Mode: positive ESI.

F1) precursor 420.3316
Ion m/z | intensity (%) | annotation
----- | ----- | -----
226.9499 | 2 | 
216.9222 | 3 | 
209.1898 | 6 | C14H25O+
195.1227 | 100 | C8H19O5+
191.1793 | 26 | C14H23+
177.1121 | 6 | 
158.9639 | 3 | 
153.1275 | 14 | C10H17O+
151.0967 | 5 | C6H15O4+
149.1326 | 11 | C11H17+
137.0963 | 2 | 
135.1169 | 90 | C10H15+
133.0859 | 28 | 
125.0962 | 3 | 
123.1171 | 4 | C9H15+
121.1014 | 23 | C9H13+
119.0856 | 7 | C9H11+
111.0807 | 4 | 
109.1015 | 22 | C8H13+
107.0858 | 27 | C8H11+
107.0706 | 7 | C4H11O3+
105.0702 | 3 | 
97.1017 | 3 | 
97.0651 | 7 | C6H9O+
95.0860 | 30 | C7H11+
93.0702 | 10 | C7H9+
90.9771 | 6 | 
89.0602 | 40 | 
83.0859 | 11 | C6H11+
81.0705 | 3 | 
80.9483 | 5 | 
79.0547 | 3 | 
Annotation: Likely formula C22H42O6 ([M+NH4]+, ion C22H46NO6+). tR 579 s.

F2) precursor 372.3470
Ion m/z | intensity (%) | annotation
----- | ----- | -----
372.3468 | 36 | precursor
313.1841 | 2 | 
311.2941 | 48 | 
269.2667 | 44 | 
268.2636 | 13 | C17H34NO+
234.1926 | 2 | 
106.0865 | 23 | C4H12NO2+
95.0858 | 2 | 
88.0762 | 100 | C4H10NO+
Annotation: Likely formula C22H45NO3 ([M+H]+, ion C22H46NO3+). Class: Fatty Acyls. tR 575 s.
Chance of each structure for C22H45NO3 [M+H]+: N,N-bis(2-hydroxyethyl)octadecanamide, CCCCCCCCCCCCCCCCCC(=O)N(CCO)CCO (14%); 2-(2-hydroxyethylamino)ethyl octadecanoate, CCCCCCCCCCCCCCCCCC(=O)OCCNCCO (14%); not listed (72%)

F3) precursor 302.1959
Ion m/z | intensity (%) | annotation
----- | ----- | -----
285.1700 | 7 | C15H25O5+ (loss of NH3)
267.1866 | 5 | 
267.1591 | 67 | C15H23O4+ (loss of H2O + NH3)
253.1432 | 100 | C14H21O4+ (loss of CH7NO)
239.1645 | 3 | 
225.1486 | 73 | C13H21O3+ (loss of C2H7NO2)
215.9393 | 3 | 
211.1327 | 56 | C12H19O3+ (loss of C3H9NO2)
207.1376 | 25 | C13H19O2+ (loss of C2H9NO3)
197.1534 | 26 | C12H21O2+
183.1014 | 5 | C10H15O3+
181.1587 | 5 | C12H21O+
179.1426 | 28 | C12H19O+
169.0859 | 52 | C9H13O3+
167.1067 | 65 | C10H15O2+
165.1273 | 5 | C11H17O+
163.1482 | 9 | C12H19+
151.0755 | 21 | C9H11O2+
141.0910 | 13 | C8H13O2+
139.0758 | 11 | C8H11O2+
137.1324 | 6 | C10H17+
137.0958 | 5 | C9H13O+
131.0703 | 6 | C6H11O3+
123.0807 | 7 | C8H11O+
113.0600 | 9 | C6H9O2+
111.1006 | 4 | 
111.0808 | 19 | C7H11O+
109.0652 | 8 | C7H9O+
97.0651 | 6 | C6H9O+
95.0861 | 11 | C7H11+
85.0652 | 7 | C5H9O+
83.0861 | 3 | 
81.0704 | 4 | 
Annotation: Likely formula C15H24O5 ([M+NH4]+, ion C15H28NO5+). tR 594 s.

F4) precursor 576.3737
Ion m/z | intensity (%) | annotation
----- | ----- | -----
541.3379 | 5 | C29H49O9+ (loss of H2O + NH3)
409.2949 | 3 | 
333.2429 | 6 | 
303.2326 | 4 | 
289.2163 | 24 | C19H29O2+
271.2051 | 3 | 
259.2053 | 3 | 
257.1897 | 2 | 
245.1900 | 21 | C17H25O+
235.1172 | 3 | 
209.1167 | 2 | 
207.1229 | 3 | 
191.1071 | 2 | 
187.1117 | 2 | 
179.1066 | 3 | 
177.1125 | 2 | 
177.0911 | 5 | C11H13O2+
175.1116 | 2 | 
175.0966 | 11 | C8H15O4+
173.0961 | 2 | 
165.0912 | 5 | C10H13O2+
161.0960 | 9 | C11H13O+
159.0806 | 6 | C11H11O+
149.0959 | 5 | C10H13O+
147.0805 | 17 | C10H11O+
147.0654 | 11 | C6H11O4+
145.0650 | 3 | 
135.0804 | 7 | C9H11O+
133.0859 | 12 | 
133.0649 | 32 | C9H9O+
131.0704 | 22 | C6H11O3+
121.0650 | 9 | C8H9O+
103.0394 | 100 | C4H7O3+
89.0602 | 22 | C4H9O2+
87.0446 | 54 | C4H7O2+
83.0859 | 5 | C6H11+
Annotation: Likely formula C29H50O10 ([M+NH4]+, ion C29H54NO10+). tR 573 s.

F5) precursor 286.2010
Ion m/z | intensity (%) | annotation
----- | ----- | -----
269.1744 | 81 | C15H25O4+ (loss of NH3)
237.1487 | 6 | C14H21O3+ (loss of CH7NO)
195.1379 | 100 | C12H19O2+ (loss of C3H9NO2)
193.1588 | 8 | C13H21O+ (loss of C2H7NO3)
191.1428 | 5 | C13H19O+ (loss of C2H9NO3)
175.1485 | 4 | C13H19+
167.1426 | 5 | C11H19O+
151.1477 | 7 | C11H19+
149.1323 | 7 | C11H17+
139.0757 | 7 | C8H11O2+
137.0962 | 6 | C9H13O+
135.0803 | 9 | C9H11O+
109.1014 | 11 | C8H13+
107.0857 | 2 | 
95.0859 | 4 | 
Annotation: Likely formula C15H24O4 ([M+NH4]+, ion C15H28NO4+). tR 587 s.

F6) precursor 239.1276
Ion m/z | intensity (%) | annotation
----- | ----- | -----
224.1193 | 12 | 
221.1168 | 87 | C13H17O3+ (loss of H2O)
209.0961 | 3 | 
206.1092 | 10 | 
197.0959 | 14 | 
193.1222 | 100 | C12H17O2+ (loss of CH2O2)
184.0886 | 3 | 
183.0801 | 7 | 
179.0854 | 6 | 
175.1118 | 5 | C12H15O+ (loss of CH2O2 + H2O)
169.1014 | 8 | 
165.1276 | 3 | 
165.0696 | 3 | 
165.0548 | 18 | C9H9O3+ (loss of C4H10O)
161.0598 | 4 | 
151.1120 | 5 | C10H15O+ (loss of C3H4O3)
147.1169 | 4 | C11H15+ (loss of C2H4O4)
143.0853 | 5 | C11H11+ (loss of C2H8O4)
137.0961 | 2 | 
137.0598 | 23 | C8H9O2+
133.1013 | 4 | 
131.0858 | 4 | 
125.0594 | 4 | C7H9O2+
123.0811 | 4 | C8H11O+
121.1012 | 3 | 
109.1016 | 3 | 
109.0652 | 2 | 
107.0858 | 3 | 
105.0701 | 4 | C8H9+
95.0860 | 5 | C7H11+
91.0549 | 4 | C7H7+
89.0603 | 4 | 
83.0860 | 5 | C6H11+
83.0497 | 4 | C5H7O+
81.0703 | 3 | 
Annotation: Likely formula C13H18O4 ([M+H]+, ion C13H19O4+). tR 592 s.

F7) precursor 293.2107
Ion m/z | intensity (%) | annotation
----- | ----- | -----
293.2097 | 16 | precursor
275.2003 | 100 | C18H27O2+ (loss of H2O)
247.2054 | 20 | C17H27O+ (loss of CH2O2)
247.1686 | 2 | 
233.1537 | 2 | 
187.1122 | 2 | 
173.1324 | 2 | 
173.0965 | 2 | 
163.1121 | 3 | 
161.1329 | 3 | 
159.1169 | 3 | 
149.1326 | 2 | 
149.0958 | 7 | C10H13O+
147.1169 | 3 | 
147.0809 | 3 | 
145.1014 | 3 | 
135.1169 | 3 | 
135.0809 | 3 | 
133.1012 | 4 | 
131.0854 | 3 | 
123.1171 | 2 | 
121.1014 | 5 | C9H13+
121.0650 | 2 | 
119.0859 | 4 | C9H11+
109.1013 | 5 | C8H13+
109.0650 | 2 | 
107.0859 | 4 | C8H11+
107.0492 | 6 | C7H7O+
105.0704 | 3 | 
95.0860 | 4 | C7H11+
95.0495 | 2 | 
93.0706 | 4 | C7H9+
91.0546 | 2 | 
83.0861 | 2 | 
81.0704 | 7 | C6H9+
79.0549 | 3 | 
Annotation: Composition C18H29O3+; not identified further. tR 589 s.
Chance of each structure for C18H28O3 [M+H]+: FA 18:4+1O, CCC=CCC1C(=O)C=CC1CCCCCCCC(=O)O (16%); 16-(oxiren-2-yl)hexadeca-13,15-dienoic acid, O=C(O)CCCCCCCCCCCC=CC=CC1=CO1 (3%); not listed (81%)

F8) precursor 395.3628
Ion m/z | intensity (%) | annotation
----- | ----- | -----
395.3629 | 100 | precursor
377.3524 | 42 | C24H45N2O+ (loss of H2O)
198.1851 | 5 | C12H24NO+
197.2011 | 66 | C12H25N2+
180.1745 | 6 | C12H22N+
163.1479 | 2 | 
121.1013 | 1 | 
107.0858 | 2 | 
95.0860 | 1 | 
83.0861 | 1 | 
81.0704 | 2 | 
Annotation: Tentative composition C24H47N2O2+. tR 600 s.

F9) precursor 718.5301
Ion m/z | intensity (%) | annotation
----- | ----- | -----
406.1540 | 3 | 
387.1546 | 3 | 
233.1747 | 12 | C12H25O4+
175.1330 | 43 | C9H19O3+
142.0377 | 3 | 
126.1223 | 2 | 
117.0912 | 100 | C6H13O2+
115.0755 | 17 | C6H11O2+
103.0755 | 6 | C5H11O2+
101.0963 | 5 | C6H13O+
99.0810 | 6 | C6H11O+
87.0446 | 5 | C4H7O2+
Annotation: Likely formula C35H72O13 ([M+NH4]+, ion C35H76NO13+). tR 568 s.
Chance of each structure for C35H72O13 [M+NH4]+: CC(O)COC(C)COC(C)COC(C)COC(C)COC(C)COC(C)COC(C)COC(C)COC(C)COC(C)COCCO (in silico) (12%); CC(CO)OCC(C)OCC(C)OCC(C)OCC(C)OCC(C)OCC(C)OCC(C)OCC(C)OCC(C)OCC(C)OCCO (in silico) (4%); not listed (84%)

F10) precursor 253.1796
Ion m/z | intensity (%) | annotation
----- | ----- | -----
253.1796 | 14 | precursor
235.1120 | 4 | 
197.1172 | 100 | C11H17O3+ (loss of C4H8)
179.1066 | 21 | C11H15O2+ (loss of C4H10O)
175.0755 | 3 | 
151.1119 | 5 | C10H15O+
141.0546 | 55 | C7H9O3+
137.0961 | 3 | 
123.0442 | 11 | C7H7O2+
113.0600 | 3 | 
99.0445 | 4 | 
97.0288 | 12 | C5H5O2+
95.0496 | 5 | C6H7O+
81.0341 | 3 | 
Annotation: Composition C15H25O3+; not identified further. tR 591 s.

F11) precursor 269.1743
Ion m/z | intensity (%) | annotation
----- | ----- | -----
269.1747 | 13 | precursor
251.2006 | 4 | 
237.1484 | 5 | C14H21O3+ (loss of CH4O)
195.1379 | 100 | C12H19O2+ (loss of C3H6O2)
193.1586 | 9 | C13H21O+ (loss of C2H4O3)
191.1431 | 7 | C13H19O+ (loss of C2H6O3)
175.1483 | 5 | C13H19+ (loss of C2H6O4)
167.1429 | 10 | C11H19O+
153.0909 | 3 | 
151.1480 | 14 | C11H19+
149.1324 | 15 | C11H17+
139.0753 | 14 | C8H11O2+
137.0961 | 10 | C9H13O+
135.1165 | 3 | 
135.0804 | 14 | C9H11O+
133.1013 | 3 | 
125.0962 | 5 | C8H13O+
123.1170 | 2 | 
123.0807 | 3 | 
121.1016 | 2 | 
119.0856 | 3 | 
111.0807 | 4 | 
109.1015 | 21 | C8H13+
107.0858 | 5 | C8H11+
95.0860 | 8 | C7H11+
93.0703 | 2 | 
83.0861 | 3 | 
81.0704 | 2 | 
Annotation: Likely formula C15H24O4 ([M+H]+, ion C15H25O4+). tR 585 s.

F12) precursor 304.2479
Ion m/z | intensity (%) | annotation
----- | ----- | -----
304.2481 | 19 | precursor
286.2375 | 83 | C16H32NO3+ (loss of H2O)
122.0813 | 69 | C4H12NO3+
104.0710 | 100 | C4H10NO2+
95.0860 | 4 | C7H11+
86.0606 | 16 | 
Annotation: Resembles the [M+H]+ spectrum of Lauric isopropanolamide (CCCCCCCCCCCC(=O)NCC(C)O, m/z 258.2428); the precursor differs by +CH2O2. Formula C16H33NO4, [M+H]+. The formula is firmer than the structure. tR 576 s.

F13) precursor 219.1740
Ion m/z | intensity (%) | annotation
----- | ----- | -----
219.1742 | 100 | precursor
203.1430 | 21 | C14H19O+ (loss of CH4)
201.1265 | 2 | 
201.0913 | 1 | 
191.1056 | 1 | 
178.1794 | 1 | 
177.0907 | 1 | 
173.1325 | 1 | C13H17+ (loss of C2H6O)
173.0959 | 2 | 
161.1323 | 2 | C12H17+ (loss of C3H6O)
161.0956 | 2 | C11H13O+ (loss of C4H10)
159.1167 | 2 | C12H15+ (loss of C3H8O)
159.0799 | 1 | 
149.0954 | 1 | 
147.1165 | 1 | C11H15+ (loss of C4H8O)
145.1011 | 2 | C11H13+ (loss of C4H10O)
137.8598 | 1 | 
137.0960 | 1 | 
135.1168 | 1 | 
133.1010 | 2 | 
131.0853 | 1 | C10H11+ (loss of C5H12O)
124.1516 | 1 | 
123.0805 | 1 | 
121.1012 | 2 | C9H13+ (loss of C6H10O)
119.0854 | 2 | C9H11+
107.0859 | 2 | C8H11+
105.0703 | 1 | C8H9+
95.0858 | 1 | 
91.0546 | 1 | C7H7+
90.9770 | 3 | 
83.0498 | 1 | 
82.9454 | 10 | 
Annotation: Composition C15H23O+; not identified further. tR 582 s.
Chance of each structure for C15H24O2 [M+H-H2O]+: 3,5-Di-tert-butyl-4-hydroxybenzyl alcohol, CC(C)(C)c1cc(CO)cc(C(C)(C)C)c1O (30%); not listed (70%)

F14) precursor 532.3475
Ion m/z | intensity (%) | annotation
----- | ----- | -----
497.3128 | 5 | C27H45O8+ (loss of H2O + NH3)
433.2958 | 3 | 
365.2685 | 5 | C22H37O4+
333.2434 | 4 | 
303.2314 | 6 | 
289.2162 | 26 | C19H29O2+
271.2057 | 3 | 
259.2049 | 4 | 
257.1906 | 3 | 
245.1897 | 20 | C17H25O+
241.1434 | 3 | 
221.1174 | 3 | 
187.1117 | 2 | 
179.1066 | 5 | C11H15O2+
177.0912 | 7 | C11H13O2+
175.1117 | 6 | C12H15O+
175.0965 | 11 | C8H15O4+
173.0956 | 5 | C12H13O+
165.0905 | 5 | C10H13O2+
161.0962 | 13 | C11H13O+
159.0803 | 7 | C11H11O+
149.0959 | 8 | C10H13O+
147.0803 | 20 | C10H11O+
147.0653 | 9 | C6H11O4+
145.0649 | 4 | C10H9O+
135.0804 | 18 | C9H11O+
133.0859 | 16 | 
133.0648 | 42 | C9H9O+
131.0703 | 33 | C6H11O3+
121.0650 | 13 | C8H9O+
119.0858 | 3 | 
105.0701 | 3 | 
103.0393 | 100 | C4H7O3+
89.0602 | 22 | C4H9O2+
87.0446 | 56 | C4H7O2+
83.0860 | 5 | C6H11+
Annotation: Likely formula C27H46O9 ([M+NH4]+, ion C27H50NO9+). Class: Benzene and substituted derivatives. tR 573 s.

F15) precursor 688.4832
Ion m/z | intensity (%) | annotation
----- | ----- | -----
547.4693 | 2 | 
313.2012 | 3 | 
313.1559 | 2 | 
189.1119 | 4 | 
175.1333 | 5 | C9H19O3+
131.0703 | 100 | C6H11O3+
117.0911 | 12 | C6H13O2+
115.0756 | 3 | 
103.0755 | 12 | C5H11O2+
Annotation: Likely formula C33H66O13 ([M+NH4]+, ion C33H70NO13+). tR 570 s.
Chance of each structure for C33H66O13 [M+NH4]+: CC(O)COC(C)COC(C)COC(C)COC(C)COC(C)COC(C)COC(C)COC(C)COC(C)COC(C)C(=O)O (in silico) (12%); CC(O)COC(C)COC(C)COC(C)COC(C)COC(C)COC(C)COC(C)COC(C)COC(C)COCCC(=O)O (6%); not listed (82%)

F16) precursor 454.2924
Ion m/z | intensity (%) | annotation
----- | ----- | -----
419.2188 | 5 | 
413.0747 | 5 | 
397.2131 | 4 | 
313.2734 | 100 | 
282.2816 | 6 | 
199.1691 | 85 | C12H23O2+
145.8324 | 4 | 
115.1255 | 4 | 
109.1015 | 7 | C8H13+
102.1101 | 4 | 
95.0860 | 12 | C7H11+
89.0956 | 4 | 
89.0601 | 4 | C4H9O2+
85.1017 | 7 | C6H13+
83.0858 | 6 | C6H11+
81.0701 | 4 | 
Annotation: Level 3: LPE 16:0 | C21H44NO7P | [M+H]+. Branching and the place of the chain on the backbone are not determined. tR 606 s.

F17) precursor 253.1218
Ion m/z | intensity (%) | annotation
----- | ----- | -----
253.1220 | 63 | precursor
235.1115 | 100 | C17H15O+ (loss of H2O)
220.0880 | 5 | 
207.0803 | 11 | C15H11O+ (loss of C2H6O)
178.0773 | 3 | 
175.0752 | 85 | C11H11O2+ (loss of C6H6)
105.0338 | 5 | C7H5O+
Annotation: Likely formula C17H16O2 ([M+H]+, ion C17H17O2+). tR 584 s.

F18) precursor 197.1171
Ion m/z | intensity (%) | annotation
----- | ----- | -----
197.1172 | 71 | precursor
182.1083 | 5 | 
179.1065 | 73 | C11H15O2+ (loss of H2O)
169.1004 | 6 | 
161.0960 | 9 | C11H13O+ (loss of 2 H2O)
151.1115 | 27 | C10H15O+ (loss of CH2O2)
151.0755 | 6 | C9H11O2+ (loss of C2H6O)
141.0909 | 50 | C8H13O2+ (loss of C3H4O)
141.0545 | 100 | C7H9O3+ (loss of C4H8)
139.0763 | 3 | 
138.0655 | 4 | 
137.0963 | 15 | C9H13O+ (loss of C2H4O2)
137.0600 | 5 | C8H9O2+ (loss of C3H8O)
135.1170 | 10 | C10H15+ (loss of CH2O3)
133.1013 | 12 | 
127.0757 | 6 | C7H11O2+ (loss of C4H6O)
127.0387 | 4 | C6H7O3+ (loss of C5H10)
123.1169 | 5 | C9H15+ (loss of C2H2O3)
123.0807 | 8 | C8H11O+ (loss of C3H6O2)
123.0443 | 32 | C7H7O2+ (loss of C4H10O)
119.0859 | 4 | 
113.0597 | 9 | C6H9O2+ (loss of C5H8O)
109.1016 | 14 | C8H13+ (loss of C3H4O3)
109.0653 | 8 | C7H9O+ (loss of C4H8O2)
107.0860 | 14 | C8H11+ (loss of C3H6O3)
105.0705 | 5 | C8H9+ (loss of C3H8O3)
99.0445 | 17 | C5H7O2+ (loss of C6H10O)
97.0651 | 5 | C6H9O+
97.0289 | 44 | C5H5O2+
95.0860 | 20 | C7H11+
95.0495 | 25 | C6H7O+
91.0549 | 6 | C7H7+
83.0863 | 9 | C6H11+
81.0705 | 10 | C6H9+
81.0341 | 10 | C5H5O+
80.9485 | 6 | 
Annotation: Composition C11H17O3+; not identified further. tR 593 s.

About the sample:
Source given for the study: environmental samples
MS platform: Q Exactive
Preparation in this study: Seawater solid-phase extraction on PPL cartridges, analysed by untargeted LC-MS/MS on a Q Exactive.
Extract: PPL solid-phase extraction
Material: coastal sea water DOM
Dataset: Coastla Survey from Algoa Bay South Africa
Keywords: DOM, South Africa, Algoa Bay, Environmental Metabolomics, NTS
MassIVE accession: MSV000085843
